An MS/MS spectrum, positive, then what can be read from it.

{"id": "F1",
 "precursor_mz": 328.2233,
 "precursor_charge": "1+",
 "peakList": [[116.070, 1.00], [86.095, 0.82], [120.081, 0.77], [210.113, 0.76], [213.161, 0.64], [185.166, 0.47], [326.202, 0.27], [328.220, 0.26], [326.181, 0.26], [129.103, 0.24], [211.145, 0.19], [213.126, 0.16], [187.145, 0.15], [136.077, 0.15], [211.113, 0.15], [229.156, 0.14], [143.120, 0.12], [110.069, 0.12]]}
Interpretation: Likely formula C16H29N3O4 ([M+H]+, ion C16H30N3O4+). RT = 2.1 min.
Peaks:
- 328.220 C16H30N3O4+ precursor
- 229.156 C11H21N2O3+ (loss of C5H9NO)
- 213.161 C11H21N2O2+ (loss of C5H9NO2)
- 211.145 C11H19N2O2+ (loss of C5H11NO2)
- 210.113 C11H16NO3+ (loss of C5H14N2O)
- 187.145 C9H19N2O2+ (loss of C7H11NO2)
- 185.166 C10H21N2O+ (loss of C6H9NO3)
- 136.077 C8H10NO+ (loss of C8H20N2O3)
- 129.103 C6H13N2O+ (loss of C10H17NO3)
- 120.081 C8H10N+
- 116.070 C5H10NO2+
- 86.095 C5H12N+
Ranked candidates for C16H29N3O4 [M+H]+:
- Leu-Val-Pro, CC(C)CC(N)C(=O)NC(C(=O)N1CCCC1C(=O)O)C(C)C (7%)
- Val-Leu-Pro, CC(C)CC(NC(=O)C(N)C(C)C)C(=O)N1CCCC1C(=O)O (5%)
- Ile-Val-Pro, CCC(C)C(N)C(=O)NC(C(=O)N1CCCC1C(=O)O)C(C)C (4%)
- something else (84%)

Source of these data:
Organism or sample type: Mus musculus
Mass spectrometer: maXis
Preparation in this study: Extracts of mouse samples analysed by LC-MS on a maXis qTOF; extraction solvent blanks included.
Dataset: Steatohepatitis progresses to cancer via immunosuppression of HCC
Keywords: HCC, NAFLD, NASH
